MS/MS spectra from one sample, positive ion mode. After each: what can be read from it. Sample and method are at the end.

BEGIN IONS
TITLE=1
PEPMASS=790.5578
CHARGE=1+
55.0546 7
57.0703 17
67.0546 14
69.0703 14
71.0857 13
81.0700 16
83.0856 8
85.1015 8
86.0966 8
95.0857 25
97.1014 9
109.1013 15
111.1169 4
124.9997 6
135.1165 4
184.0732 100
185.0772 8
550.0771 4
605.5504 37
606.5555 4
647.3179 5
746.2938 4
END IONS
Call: PS 36:1, C42H80NO10P, [M+H]+; phosphatidylserine by its class-specific fragments. Sum composition; the individual chains are not resolved. tR 5.9 min.
Peak formulas, by exact mass: 55.0546 C4H7+; 57.0703 C4H9+; 67.0546 C5H7+; 69.0703 C5H9+; 71.0857 C5H11+; 81.0700 C6H9+; 83.0856 C6H11+; 85.1015 C6H13+; 95.0857 C7H11+; 97.1014 C7H13+; 109.1013 C8H13+; 111.1169 C8H15+; 135.1165 C10H15+; 605.5504 C39H73O4+

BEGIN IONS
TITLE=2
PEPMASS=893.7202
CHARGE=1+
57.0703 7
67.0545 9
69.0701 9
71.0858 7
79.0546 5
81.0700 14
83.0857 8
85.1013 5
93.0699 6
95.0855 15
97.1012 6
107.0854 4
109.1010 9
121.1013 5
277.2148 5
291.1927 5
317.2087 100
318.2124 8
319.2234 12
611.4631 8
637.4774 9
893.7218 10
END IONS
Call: Tentative composition C55H98NaO7+. tR 12.9 min.
Peak formulas, by exact mass: 57.0703 C4H9+; 67.0545 C5H7+; 69.0701 C5H9+; 71.0858 C5H11+; 79.0546 C6H7+; 81.0700 C6H9+; 83.0857 C6H11+; 85.1013 C6H13+; 93.0699 C7H9+; 95.0855 C7H11+; 97.1012 C7H13+; 107.0854 C8H11+; 109.1010 C8H13+; 121.1013 C9H13+; 291.1927 C16H28NaO3+; 317.2087 C18H30NaO3+; 319.2234 C18H32NaO3+; 611.4631 C37H64NaO5+; 637.4774 C39H66NaO5+; 893.7218 C55H98NaO7+ (precursor)

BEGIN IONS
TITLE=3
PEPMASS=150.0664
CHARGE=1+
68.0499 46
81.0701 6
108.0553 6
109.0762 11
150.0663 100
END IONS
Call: The ion is C7H8N3O+. tR 11.0 min.
Peak formulas, by exact mass: 68.0499 C4H6N+; 108.0553 C5H6N3+; 150.0663 C7H8N3O+ (precursor)

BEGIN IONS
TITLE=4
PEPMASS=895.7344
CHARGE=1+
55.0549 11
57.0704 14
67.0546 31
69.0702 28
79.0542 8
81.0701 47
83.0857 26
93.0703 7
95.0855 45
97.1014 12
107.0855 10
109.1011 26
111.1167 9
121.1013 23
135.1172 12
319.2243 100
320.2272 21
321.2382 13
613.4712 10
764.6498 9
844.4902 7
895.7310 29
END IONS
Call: Tentative composition C55H100NaO7+. tR 5.3 min.
Peak formulas, by exact mass: 55.0549 C4H7+; 57.0704 C4H9+; 67.0546 C5H7+; 69.0702 C5H9+; 79.0542 C6H7+; 81.0701 C6H9+; 83.0857 C6H11+; 93.0703 C7H9+; 95.0855 C7H11+; 97.1014 C7H13+; 107.0855 C8H11+; 109.1011 C8H13+; 111.1167 C8H15+; 121.1013 C9H13+; 135.1172 C10H15+; 319.2243 C18H32NaO3+; 321.2382 C18H34NaO3+; 895.7310 C55H100NaO7+ (precursor)

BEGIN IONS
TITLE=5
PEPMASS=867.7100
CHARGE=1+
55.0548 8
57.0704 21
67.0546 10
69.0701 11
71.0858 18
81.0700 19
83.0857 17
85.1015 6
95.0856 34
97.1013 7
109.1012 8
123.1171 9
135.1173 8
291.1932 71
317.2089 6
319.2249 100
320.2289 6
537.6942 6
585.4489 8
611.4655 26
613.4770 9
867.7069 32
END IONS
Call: Ion C53H96NaO7+, likely [M+Na]+ of C53H96O7; structure open. tR 5.3 min.
Peak formulas, by exact mass: 55.0548 C4H7+; 57.0704 C4H9+; 67.0546 C5H7+; 69.0701 C5H9+; 71.0858 C5H11+; 81.0700 C6H9+; 83.0857 C6H11+; 85.1015 C6H13+; 95.0856 C7H11+; 97.1013 C7H13+; 109.1012 C8H13+; 123.1171 C9H15+; 135.1173 C10H15+; 291.1932 C16H28NaO3+; 317.2089 C18H30NaO3+; 611.4655 C37H64NaO5+; 613.4770 C37H66NaO5+; 867.7069 C53H96NaO7+ (precursor)

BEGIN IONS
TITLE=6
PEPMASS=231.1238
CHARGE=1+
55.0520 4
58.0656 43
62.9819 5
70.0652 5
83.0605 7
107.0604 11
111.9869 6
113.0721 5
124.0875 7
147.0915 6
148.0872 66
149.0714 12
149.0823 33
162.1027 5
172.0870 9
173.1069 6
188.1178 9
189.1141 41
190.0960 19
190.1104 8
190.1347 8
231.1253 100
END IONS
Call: The ion is C12H15N4O+. tR 13.8 min.
Peak formulas, by exact mass: 58.0656 C3H8N+; 70.0652 C4H8N+; 83.0605 C4H7N2+; 107.0604 C6H7N2+; 124.0875 C6H10N3+; 147.0915 C9H11N2+; 148.0872 C8H10N3+; 149.0714 C8H9N2O+; 149.0823 C7H9N4+; 162.1027 C9H12N3+; 172.0870 C10H10N3+; 173.1069 C11H13N2+; 188.1178 C11H14N3+; 189.1141 C10H13N4+; 190.1104 C11H14N2O+•; 231.1253 C12H15N4O+ (precursor)

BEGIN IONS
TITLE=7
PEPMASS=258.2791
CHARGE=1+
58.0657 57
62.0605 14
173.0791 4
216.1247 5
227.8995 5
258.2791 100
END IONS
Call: The ion is C16H36NO+. tR 5.8 min.
Peak formulas, by exact mass: 58.0657 C3H8N+; 62.0605 C2H8NO+; 258.2791 C16H36NO+ (precursor)

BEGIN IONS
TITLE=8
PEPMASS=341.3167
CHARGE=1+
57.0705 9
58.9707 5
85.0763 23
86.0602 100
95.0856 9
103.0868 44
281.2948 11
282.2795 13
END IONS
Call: Ion C20H41N2O2+, likely [M+H]+ of C20H40N2O2; structure open. tR 2.7 min.
Peak formulas, by exact mass: 57.0705 C4H9+; 85.0763 C4H9N2+; 86.0602 C4H8NO+; 95.0856 C7H11+; 103.0868 C4H11N2O+; 281.2948 C18H37N2+; 282.2795 C18H36NO+
Structure candidates for C20H40N2O2 [M+H]+, most likely first: CCCCCCCCCCCCCCCC(=O)NCCNC(C)=O (in silico) 0.20; not listed 0.80

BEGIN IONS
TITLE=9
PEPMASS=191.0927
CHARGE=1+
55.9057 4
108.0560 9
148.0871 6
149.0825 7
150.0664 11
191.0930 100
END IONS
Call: The ion is C9H11N4O+. tR 10.9 min.
Peak formulas, by exact mass: 108.0560 C5H6N3+; 148.0871 C8H10N3+; 149.0825 C7H9N4+; 150.0664 C7H8N3O+; 191.0930 C9H11N4O+ (precursor)

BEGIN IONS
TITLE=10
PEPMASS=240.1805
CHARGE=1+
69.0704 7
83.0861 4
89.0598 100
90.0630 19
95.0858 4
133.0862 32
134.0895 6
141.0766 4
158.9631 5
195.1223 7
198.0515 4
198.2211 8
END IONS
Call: Ion C10H26NO5+, likely [M+NH4]+ of C10H22O5; structure open. Likely class: Organooxygen compounds. tR 13.7 min.
Peak formulas, by exact mass: 69.0704 C5H9+; 89.0598 C4H9O2+; 95.0858 C7H11+; 195.1223 C8H19O5+
Structure candidates for C10H22O5 [M+NH4]+, most likely first: 3,6,9,12-Tetraoxatetradecan-1-ol, CCOCCOCCOCCOCCO 0.57; not listed 0.43

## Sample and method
Instrument: Q Exactive
Run type: blank
Project: ABX 3D Mouse Plates 22-28
